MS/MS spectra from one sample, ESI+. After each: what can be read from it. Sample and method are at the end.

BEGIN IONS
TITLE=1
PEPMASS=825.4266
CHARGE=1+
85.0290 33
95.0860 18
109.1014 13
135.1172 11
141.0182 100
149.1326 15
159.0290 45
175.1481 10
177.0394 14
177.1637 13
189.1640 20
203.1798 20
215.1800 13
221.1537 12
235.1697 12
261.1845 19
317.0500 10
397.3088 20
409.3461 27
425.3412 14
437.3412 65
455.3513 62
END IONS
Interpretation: C42H65O16+; most likely C42H64O16 as [M+H]+. No structure assigned. Eluted at 7.3 min.
Peaks: 85.0290 = C4H5O2+; 95.0860 = C7H11+; 109.1014 = C8H13+; 135.1172 = C10H15+; 141.0182 = C6H5O4+; 149.1326 = C11H17+; 159.0290 = C6H7O5+; 175.1481 = C13H19+; 177.0394 = C6H9O6+; 177.1637 = C13H21+; 189.1640 = C14H21+; 203.1798 = C15H23+; 215.1800 = C16H23+; 221.1537 = C14H21O2+; 235.1697 = C15H23O2+; 261.1845 = C17H25O2+; 317.0500 = C12H13O10+; 397.3088 = C27H41O2+; 409.3461 = C29H45O+; 425.3412 = C29H45O2+; 437.3412 = C30H45O2+; 455.3513 = C30H47O3+

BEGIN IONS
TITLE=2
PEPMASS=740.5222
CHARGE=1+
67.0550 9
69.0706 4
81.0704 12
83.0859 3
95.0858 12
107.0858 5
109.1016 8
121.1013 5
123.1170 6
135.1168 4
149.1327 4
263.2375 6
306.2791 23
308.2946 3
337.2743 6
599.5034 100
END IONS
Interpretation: phosphatidylethanolamine; PE 36:4; C41H74NO8P; [M+H]+. Sum composition; the individual chains are not resolved. Eluted at 7.3 min.
Peaks: 67.0550 = C5H7+; 81.0704 = C6H9+; 95.0858 = C7H11+; 107.0858 = C8H11+; 109.1016 = C8H13+; 121.1013 = C9H13+; 123.1170 = C9H15+; 135.1168 = C10H15+; 263.2375 = C18H31O+; 306.2791 = C20H36NO+; 337.2743 = C21H37O3+; 599.5034 = C39H67O4+

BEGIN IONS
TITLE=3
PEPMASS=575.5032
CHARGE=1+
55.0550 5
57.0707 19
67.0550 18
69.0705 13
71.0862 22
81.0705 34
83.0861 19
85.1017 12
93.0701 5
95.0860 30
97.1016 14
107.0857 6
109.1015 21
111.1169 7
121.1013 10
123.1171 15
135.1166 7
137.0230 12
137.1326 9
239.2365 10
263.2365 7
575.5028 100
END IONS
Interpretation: C37H67O4+; most likely C37H68O5 as [M+H-H2O]+. No structure assigned. Class: Glycerolipids. Eluted at 7.3 min.
Peaks: 55.0550 = C4H7+; 57.0707 = C4H9+; 67.0550 = C5H7+; 69.0705 = C5H9+; 71.0862 = C5H11+; 81.0705 = C6H9+; 83.0861 = C6H11+; 85.1017 = C6H13+; 93.0701 = C7H9+; 95.0860 = C7H11+; 97.1016 = C7H13+; 107.0857 = C8H11+; 109.1015 = C8H13+; 111.1169 = C8H15+; 121.1013 = C9H13+; 123.1171 = C9H15+; 135.1166 = C10H15+; 137.0230 = C7H5O3+; 137.1326 = C10H17+; 239.2365 = C16H31O+; 263.2365 = C18H31O+; 575.5028 = precursor

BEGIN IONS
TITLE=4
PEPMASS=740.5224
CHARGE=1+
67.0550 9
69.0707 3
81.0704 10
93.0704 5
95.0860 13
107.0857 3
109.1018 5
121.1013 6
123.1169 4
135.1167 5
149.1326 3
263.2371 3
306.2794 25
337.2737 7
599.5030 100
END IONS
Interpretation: phosphatidylethanolamine; PE 36:4; C41H74NO8P; [M+H]+. Only the total of carbons and double bonds is known. Eluted at 7.3 min.
Peaks: 67.0550 = C5H7+; 81.0704 = C6H9+; 93.0704 = C7H9+; 95.0860 = C7H11+; 109.1018 = C8H13+; 121.1013 = C9H13+; 135.1167 = C10H15+; 306.2794 = C20H36NO+; 337.2737 = C21H37O3+; 599.5030 = C39H67O4+

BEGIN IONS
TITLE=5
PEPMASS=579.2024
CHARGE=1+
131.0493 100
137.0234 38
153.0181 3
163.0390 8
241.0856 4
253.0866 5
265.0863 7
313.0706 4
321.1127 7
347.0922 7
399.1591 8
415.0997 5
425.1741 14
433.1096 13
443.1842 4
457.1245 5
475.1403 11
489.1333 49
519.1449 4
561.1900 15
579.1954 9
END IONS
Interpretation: C35H31O8+; most likely C35H30O8 as [M+H]+. No structure assigned. Eluted at 7.4 min.
Peaks: 131.0493 = C9H7O+; 137.0234 = C7H5O3+; 163.0390 = C9H7O3+; 253.0866 = C16H13O3+; 265.0863 = C17H13O3+; 313.0706 = C17H13O6+; 321.1127 = C20H17O4+; 347.0922 = C21H15O5+; 399.1591 = C26H23O4+; 425.1741 = C28H25O4+; 433.1096 = C28H17O5+; 475.1403 = C27H23O8+; 489.1333 = C31H21O6+ loss of C4H10O2; 519.1449 = C32H23O7+ loss of C3H8O; 561.1900 = C35H29O7+ loss of H2O; 579.1954 = precursor

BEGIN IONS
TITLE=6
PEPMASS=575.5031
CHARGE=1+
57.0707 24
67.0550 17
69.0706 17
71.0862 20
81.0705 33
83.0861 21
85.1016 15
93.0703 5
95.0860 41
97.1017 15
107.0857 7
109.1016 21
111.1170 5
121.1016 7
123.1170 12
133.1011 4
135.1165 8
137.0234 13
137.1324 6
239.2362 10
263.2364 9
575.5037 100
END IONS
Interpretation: C37H67O4+; most likely C37H68O5 as [M+H-H2O]+. No structure assigned. Eluted at 7.4 min.
Peaks: 57.0707 = C4H9+; 67.0550 = C5H7+; 69.0706 = C5H9+; 71.0862 = C5H11+; 81.0705 = C6H9+; 83.0861 = C6H11+; 85.1016 = C6H13+; 93.0703 = C7H9+; 95.0860 = C7H11+; 97.1017 = C7H13+; 107.0857 = C8H11+; 109.1016 = C8H13+; 111.1170 = C8H15+; 121.1016 = C9H13+; 123.1170 = C9H15+; 133.1011 = C10H13+; 135.1165 = C10H15+; 137.0234 = C7H5O3+; 137.1324 = C10H17+; 239.2362 = C16H31O+; 263.2364 = C18H31O+; 575.5037 = precursor

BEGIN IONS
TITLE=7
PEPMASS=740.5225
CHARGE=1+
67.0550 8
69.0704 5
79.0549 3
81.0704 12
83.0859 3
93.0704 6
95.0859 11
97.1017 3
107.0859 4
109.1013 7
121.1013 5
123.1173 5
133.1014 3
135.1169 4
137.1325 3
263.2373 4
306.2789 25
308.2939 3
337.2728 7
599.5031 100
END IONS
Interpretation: Level 3: PE 36:4 | C41H74NO8P | [M+H]+. Eluted at 7.4 min.
Peaks: 67.0550 = C5H7+; 69.0704 = C5H9+; 81.0704 = C6H9+; 93.0704 = C7H9+; 95.0859 = C7H11+; 107.0859 = C8H11+; 109.1013 = C8H13+; 121.1013 = C9H13+; 123.1173 = C9H15+; 135.1169 = C10H15+; 306.2789 = C20H36NO+; 337.2728 = C21H37O3+; 599.5031 = C39H67O4+

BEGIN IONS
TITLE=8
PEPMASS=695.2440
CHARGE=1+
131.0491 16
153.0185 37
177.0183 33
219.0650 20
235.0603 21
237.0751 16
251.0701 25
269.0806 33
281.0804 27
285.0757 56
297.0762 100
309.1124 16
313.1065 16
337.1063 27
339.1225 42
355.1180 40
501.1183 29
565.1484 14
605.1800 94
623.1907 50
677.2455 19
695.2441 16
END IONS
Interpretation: No confident match or formula. Eluted at 7.5 min.

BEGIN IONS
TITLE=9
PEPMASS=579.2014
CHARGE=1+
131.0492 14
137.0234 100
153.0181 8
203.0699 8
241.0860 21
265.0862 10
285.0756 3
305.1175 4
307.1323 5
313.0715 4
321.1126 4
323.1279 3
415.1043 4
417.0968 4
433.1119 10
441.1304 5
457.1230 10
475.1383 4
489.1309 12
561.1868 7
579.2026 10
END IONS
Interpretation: C35H31O8+; most likely C35H30O8 as [M+H]+. No structure assigned. Eluted at 7.5 min.
Peaks: 131.0492 = C9H7O+; 137.0234 = C7H5O3+; 153.0181 = C7H5O4+; 203.0699 = C12H11O3+; 241.0860 = C15H13O3+; 265.0862 = C17H13O3+; 307.1323 = C20H19O3+; 489.1309 = C31H21O6+ loss of C4H10O2; 579.2026 = precursor

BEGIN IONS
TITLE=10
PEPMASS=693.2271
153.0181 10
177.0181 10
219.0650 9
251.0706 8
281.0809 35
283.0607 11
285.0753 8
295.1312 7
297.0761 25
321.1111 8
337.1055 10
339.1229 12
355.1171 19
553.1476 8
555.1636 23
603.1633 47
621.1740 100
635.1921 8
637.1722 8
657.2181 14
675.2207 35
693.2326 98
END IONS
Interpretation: Unassigned. Eluted at 7.6 min.

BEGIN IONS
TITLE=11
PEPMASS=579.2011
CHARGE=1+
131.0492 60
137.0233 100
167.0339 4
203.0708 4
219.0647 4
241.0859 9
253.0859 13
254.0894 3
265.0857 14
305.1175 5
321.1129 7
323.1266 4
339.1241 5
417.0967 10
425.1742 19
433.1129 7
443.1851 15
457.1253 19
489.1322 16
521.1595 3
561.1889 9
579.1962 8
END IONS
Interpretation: C35H31O8+; most likely C35H30O8 as [M+H]+. No structure assigned. Eluted at 7.6 min.
Peaks: 131.0492 = C9H7O+; 137.0233 = C7H5O3+; 167.0339 = C8H7O4+; 241.0859 = C15H13O3+; 253.0859 = C16H13O3+; 265.0857 = C17H13O3+; 305.1175 = C20H17O3+; 321.1129 = C20H17O4+; 323.1266 = C20H19O4+; 339.1241 = C20H19O5+; 417.0967 = C24H17O7+; 425.1742 = C28H25O4+; 443.1851 = C28H27O5+; 457.1253 = C27H21O7+; 489.1322 = C31H21O6+ loss of C4H10O2; 561.1889 = C35H29O7+ loss of H2O; 579.1962 = precursor

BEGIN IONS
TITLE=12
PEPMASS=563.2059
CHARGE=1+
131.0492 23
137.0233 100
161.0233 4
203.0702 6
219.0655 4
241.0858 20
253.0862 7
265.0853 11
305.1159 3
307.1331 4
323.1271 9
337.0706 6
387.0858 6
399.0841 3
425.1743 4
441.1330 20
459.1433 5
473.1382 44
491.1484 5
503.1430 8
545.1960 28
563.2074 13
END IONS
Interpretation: C35H31O7+; most likely C35H30O7 as [M+H]+. No structure assigned. Eluted at 7.6 min.
Peaks: 131.0492 = C9H7O+; 137.0233 = C7H5O3+; 161.0233 = C9H5O3+; 203.0702 = C12H11O3+; 241.0858 = C15H13O3+; 253.0862 = C16H13O3+; 265.0853 = C17H13O3+; 323.1271 = C20H19O4+; 337.0706 = C19H13O6+; 387.0858 = C23H15O6+; 441.1330 = C27H21O6+; 459.1433 = C27H23O7+; 473.1382 = C31H21O5+ loss of C4H10O2; 491.1484 = C31H23O6+ loss of C4H8O; 545.1960 = C35H29O6+ loss of H2O; 563.2074 = precursor

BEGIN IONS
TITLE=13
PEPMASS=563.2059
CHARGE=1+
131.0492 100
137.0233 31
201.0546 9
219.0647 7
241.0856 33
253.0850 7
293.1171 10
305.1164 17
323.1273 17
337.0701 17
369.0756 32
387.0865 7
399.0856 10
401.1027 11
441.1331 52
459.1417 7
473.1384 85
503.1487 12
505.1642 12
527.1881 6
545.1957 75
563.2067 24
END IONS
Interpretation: C35H31O7+; most likely C35H30O7 as [M+H]+. No structure assigned. Eluted at 7.7 min.
Peaks: 131.0492 = C9H7O+; 137.0233 = C7H5O3+; 201.0546 = C12H9O3+; 219.0647 = C12H11O4+; 241.0856 = C15H13O3+; 253.0850 = C16H13O3+; 293.1171 = C19H17O3+; 305.1164 = C20H17O3+; 323.1273 = C20H19O4+; 337.0701 = C19H13O6+; 369.0756 = C23H13O5+; 387.0865 = C23H15O6+; 399.0856 = C24H15O6+; 401.1027 = C24H17O6+; 441.1331 = C27H21O6+; 459.1417 = C27H23O7+; 473.1384 = C31H21O5+ loss of C4H10O2; 503.1487 = C32H23O6+ loss of C3H8O; 505.1642 = C32H25O6+ loss of C3H6O; 527.1881 = C35H27O5+ loss of 2 H2O; 545.1957 = C35H29O6+ loss of H2O; 563.2067 = precursor

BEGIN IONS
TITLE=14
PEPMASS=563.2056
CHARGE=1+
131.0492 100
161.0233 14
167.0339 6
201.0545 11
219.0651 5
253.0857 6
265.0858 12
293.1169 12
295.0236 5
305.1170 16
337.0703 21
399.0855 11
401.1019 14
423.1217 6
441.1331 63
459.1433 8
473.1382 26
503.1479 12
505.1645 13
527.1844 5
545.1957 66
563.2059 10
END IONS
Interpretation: C35H31O7+; most likely C35H30O7 as [M+H]+. No structure assigned. Eluted at 7.8 min.
Peaks: 131.0492 = C9H7O+; 161.0233 = C9H5O3+; 167.0339 = C8H7O4+; 201.0545 = C12H9O3+; 219.0651 = C12H11O4+; 253.0857 = C16H13O3+; 265.0858 = C17H13O3+; 293.1169 = C19H17O3+; 305.1170 = C20H17O3+; 337.0703 = C19H13O6+; 399.0855 = C24H15O6+; 401.1019 = C24H17O6+; 423.1217 = C27H19O5+; 441.1331 = C27H21O6+; 459.1433 = C27H23O7+; 473.1382 = C31H21O5+ loss of C4H10O2; 503.1479 = C32H23O6+ loss of C3H8O; 505.1645 = C32H25O6+ loss of C3H6O; 527.1844 = C35H27O5+ loss of 2 H2O; 545.1957 = C35H29O6+ loss of H2O; 563.2059 = precursor

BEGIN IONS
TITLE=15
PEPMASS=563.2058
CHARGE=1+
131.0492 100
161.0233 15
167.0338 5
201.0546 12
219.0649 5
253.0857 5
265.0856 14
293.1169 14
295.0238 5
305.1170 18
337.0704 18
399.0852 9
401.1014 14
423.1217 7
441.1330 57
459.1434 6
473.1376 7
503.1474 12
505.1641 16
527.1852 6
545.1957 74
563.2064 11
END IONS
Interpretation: C35H31O7+; most likely C35H30O7 as [M+H]+. No structure assigned. Eluted at 7.8 min.
Peaks: 131.0492 = C9H7O+; 161.0233 = C9H5O3+; 167.0338 = C8H7O4+; 201.0546 = C12H9O3+; 219.0649 = C12H11O4+; 253.0857 = C16H13O3+; 265.0856 = C17H13O3+; 293.1169 = C19H17O3+; 305.1170 = C20H17O3+; 337.0704 = C19H13O6+; 399.0852 = C24H15O6+; 401.1014 = C24H17O6+; 423.1217 = C27H19O5+; 441.1330 = C27H21O6+; 459.1434 = C27H23O7+; 473.1376 = C31H21O5+ loss of C4H10O2; 503.1474 = C32H23O6+ loss of C3H8O; 505.1641 = C32H25O6+ loss of C3H6O; 527.1852 = C35H27O5+ loss of 2 H2O; 545.1957 = C35H29O6+ loss of H2O; 563.2064 = precursor

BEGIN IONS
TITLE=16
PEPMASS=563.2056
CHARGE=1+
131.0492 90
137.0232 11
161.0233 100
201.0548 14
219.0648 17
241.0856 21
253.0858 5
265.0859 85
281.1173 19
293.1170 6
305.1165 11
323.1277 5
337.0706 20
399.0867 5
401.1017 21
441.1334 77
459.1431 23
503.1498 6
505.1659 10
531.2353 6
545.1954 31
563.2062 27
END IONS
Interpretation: C35H31O7+; most likely C35H30O7 as [M+H]+. No structure assigned. Eluted at 7.8 min.
Peaks: 131.0492 = C9H7O+; 137.0232 = C7H5O3+; 161.0233 = C9H5O3+; 201.0548 = C12H9O3+; 219.0648 = C12H11O4+; 241.0856 = C15H13O3+; 253.0858 = C16H13O3+; 265.0859 = C17H13O3+; 281.1173 = C18H17O3+; 293.1170 = C19H17O3+; 305.1165 = C20H17O3+; 323.1277 = C20H19O4+; 337.0706 = C19H13O6+; 399.0867 = C24H15O6+; 401.1017 = C24H17O6+; 441.1334 = C27H21O6+; 459.1431 = C27H23O7+; 503.1498 = C32H23O6+ loss of C3H8O; 505.1659 = C32H25O6+ loss of C3H6O; 545.1954 = C35H29O6+ loss of H2O; 563.2062 = precursor

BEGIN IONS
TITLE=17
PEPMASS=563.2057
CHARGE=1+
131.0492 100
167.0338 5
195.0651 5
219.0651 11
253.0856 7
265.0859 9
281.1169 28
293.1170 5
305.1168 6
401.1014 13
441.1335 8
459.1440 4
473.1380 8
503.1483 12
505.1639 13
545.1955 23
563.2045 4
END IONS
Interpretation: C35H31O7+; most likely C35H30O7 as [M+H]+. No structure assigned. Eluted at 7.8 min.
Peaks: 131.0492 = C9H7O+; 167.0338 = C8H7O4+; 195.0651 = C10H11O4+; 219.0651 = C12H11O4+; 253.0856 = C16H13O3+; 265.0859 = C17H13O3+; 281.1169 = C18H17O3+; 293.1170 = C19H17O3+; 305.1168 = C20H17O3+; 401.1014 = C24H17O6+; 441.1335 = C27H21O6+; 473.1380 = C31H21O5+ loss of C4H10O2; 503.1483 = C32H23O6+ loss of C3H8O; 505.1639 = C32H25O6+ loss of C3H6O; 545.1955 = C35H29O6+ loss of H2O; 563.2045 = precursor

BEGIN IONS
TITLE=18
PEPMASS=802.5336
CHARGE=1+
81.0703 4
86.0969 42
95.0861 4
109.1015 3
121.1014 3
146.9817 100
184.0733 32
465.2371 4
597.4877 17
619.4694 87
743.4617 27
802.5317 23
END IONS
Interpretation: Lipid PC 36:5 (C44H78NO8P, [M+Na]+); chains and positions are not fixed. Eluted at 7.9 min.
Peaks: 81.0703 = C6H9+; 86.0969 = C5H12N+; 146.9817 = C2H5NaO4P+; 743.4617 = C41H69NaO8P+ loss of C3H9N; 802.5317 = precursor

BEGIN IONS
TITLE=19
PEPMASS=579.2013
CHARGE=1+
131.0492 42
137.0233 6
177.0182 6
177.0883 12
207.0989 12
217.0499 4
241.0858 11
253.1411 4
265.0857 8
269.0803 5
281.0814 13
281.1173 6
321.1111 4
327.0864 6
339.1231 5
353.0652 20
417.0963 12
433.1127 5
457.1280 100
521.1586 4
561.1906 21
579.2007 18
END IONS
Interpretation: C35H31O8+; most likely C35H30O8 as [M+H]+. No structure assigned. Eluted at 7.9 min.
Peaks: 131.0492 = C9H7O+; 137.0233 = C7H5O3+; 177.0182 = C9H5O4+; 217.0499 = C12H9O4+; 241.0858 = C15H13O3+; 265.0857 = C17H13O3+; 269.0803 = C16H13O4+; 281.0814 = C17H13O4+; 281.1173 = C18H17O3+; 327.0864 = C18H15O6+; 339.1231 = C20H19O5+; 353.0652 = C19H13O7+; 417.0963 = C24H17O7+; 457.1280 = C27H21O7+; 561.1906 = C35H29O7+ loss of H2O; 579.2007 = precursor

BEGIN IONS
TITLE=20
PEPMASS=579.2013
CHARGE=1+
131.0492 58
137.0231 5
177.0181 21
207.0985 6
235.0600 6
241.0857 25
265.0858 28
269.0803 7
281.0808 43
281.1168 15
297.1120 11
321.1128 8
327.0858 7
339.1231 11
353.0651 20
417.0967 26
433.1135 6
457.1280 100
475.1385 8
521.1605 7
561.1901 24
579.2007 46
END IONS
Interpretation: C35H31O8+; most likely C35H30O8 as [M+H]+. No structure assigned. Eluted at 7.9 min.
Peaks: 131.0492 = C9H7O+; 137.0231 = C7H5O3+; 177.0181 = C9H5O4+; 235.0600 = C12H11O5+; 241.0857 = C15H13O3+; 265.0858 = C17H13O3+; 269.0803 = C16H13O4+; 281.0808 = C17H13O4+; 281.1168 = C18H17O3+; 297.1120 = C18H17O4+; 321.1128 = C20H17O4+; 327.0858 = C18H15O6+; 339.1231 = C20H19O5+; 353.0651 = C19H13O7+; 417.0967 = C24H17O7+; 457.1280 = C27H21O7+; 475.1385 = C27H23O8+; 521.1605 = C32H25O7+ loss of C3H6O; 561.1901 = C35H29O7+ loss of H2O; 579.2007 = precursor

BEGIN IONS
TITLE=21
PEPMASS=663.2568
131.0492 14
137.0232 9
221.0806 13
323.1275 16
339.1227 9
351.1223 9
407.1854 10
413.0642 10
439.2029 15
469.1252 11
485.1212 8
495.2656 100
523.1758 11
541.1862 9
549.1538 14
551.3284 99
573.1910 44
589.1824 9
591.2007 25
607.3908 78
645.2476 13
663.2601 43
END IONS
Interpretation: Unassigned. Eluted at 7.9 min.

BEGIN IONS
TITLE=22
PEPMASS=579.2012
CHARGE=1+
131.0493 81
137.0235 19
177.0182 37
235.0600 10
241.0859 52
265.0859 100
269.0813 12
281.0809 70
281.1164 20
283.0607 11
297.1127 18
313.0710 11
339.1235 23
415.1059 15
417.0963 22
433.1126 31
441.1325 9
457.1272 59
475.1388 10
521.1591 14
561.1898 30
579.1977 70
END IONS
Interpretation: C35H31O8+; most likely C35H30O8 as [M+H]+. No structure assigned. Eluted at 7.9 min.
Peaks: 131.0493 = C9H7O+; 137.0235 = C7H5O3+; 177.0182 = C9H5O4+; 235.0600 = C12H11O5+; 241.0859 = C15H13O3+; 265.0859 = C17H13O3+; 269.0813 = C16H13O4+; 281.0809 = C17H13O4+; 281.1164 = C18H17O3+; 283.0607 = C16H11O5+; 297.1127 = C18H17O4+; 313.0710 = C17H13O6+; 339.1235 = C20H19O5+; 417.0963 = C24H17O7+; 441.1325 = C27H21O6+; 457.1272 = C27H21O7+; 475.1388 = C27H23O8+; 521.1591 = C32H25O7+ loss of C3H6O; 561.1898 = C35H29O7+ loss of H2O; 579.1977 = precursor

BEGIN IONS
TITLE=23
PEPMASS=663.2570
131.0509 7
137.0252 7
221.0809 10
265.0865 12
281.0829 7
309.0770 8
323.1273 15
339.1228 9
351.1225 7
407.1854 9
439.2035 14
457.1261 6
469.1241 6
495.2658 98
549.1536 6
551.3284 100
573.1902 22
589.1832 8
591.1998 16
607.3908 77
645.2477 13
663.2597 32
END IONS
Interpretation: No annotation. Eluted at 8.0 min.

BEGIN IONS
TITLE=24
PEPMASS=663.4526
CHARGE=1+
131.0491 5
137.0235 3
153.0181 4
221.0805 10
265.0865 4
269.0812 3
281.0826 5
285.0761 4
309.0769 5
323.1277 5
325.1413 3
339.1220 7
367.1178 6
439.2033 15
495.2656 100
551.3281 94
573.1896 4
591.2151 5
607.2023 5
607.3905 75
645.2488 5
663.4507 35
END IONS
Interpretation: Best structure, with high confidence: Tris(2,4-di-tert-butylphenyl)phosphate, CC(C)(C)c1ccc(OP(=O)(Oc2ccc(C(C)(C)C)cc2C(C)(C)C)Oc2ccc(C(C)(C)C)cc2C(C)(C)C)c(C(C)(C)C)c1 (C42H63O4P, [M+H]+). Class: Organic phosphoric acids and derivatives. Eluted at 8.0 min.
Chance of each structure for C42H63O4P [M+H]+: Tris(2,4-di-tert-butylphenyl)phosphate, CC(C)(C)c1ccc(OP(=O)(Oc2ccc(C(C)(C)C)cc2C(C)(C)C)Oc2ccc(C(C)(C)C)cc2C(C)(C)C)c(C(C)(C)C)c1, p=0.91; something else, p=0.09
Peaks: 131.0491 = C9H7O+; 439.2033 = C26H32O4P+; 495.2656 = C30H40O4P+; 551.3281 = C34H48O4P+; 607.3905 = C38H56O4P+ loss of C4H8; 663.4507 = precursor

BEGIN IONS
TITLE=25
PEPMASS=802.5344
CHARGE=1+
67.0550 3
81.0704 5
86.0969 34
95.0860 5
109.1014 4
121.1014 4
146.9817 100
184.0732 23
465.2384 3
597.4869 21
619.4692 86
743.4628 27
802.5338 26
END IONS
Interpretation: Lipid PC 36:5 (C44H78NO8P, [M+Na]+); chains and positions are not fixed. Eluted at 8.0 min.
Peaks: 81.0704 = C6H9+; 86.0969 = C5H12N+; 95.0860 = C7H11+; 146.9817 = C2H5NaO4P+; 743.4628 = C41H69NaO8P+ loss of C3H9N; 802.5338 = precursor

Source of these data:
Organism: Glycyrrhiza lepidota
Instrument: Orbitrap Fusion
Study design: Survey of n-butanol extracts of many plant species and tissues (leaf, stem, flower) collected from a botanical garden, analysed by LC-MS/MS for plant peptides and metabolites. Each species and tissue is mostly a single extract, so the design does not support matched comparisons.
Setting: botanical garden, adult live plants
Data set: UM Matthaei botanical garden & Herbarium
Keywords: Plant peptides
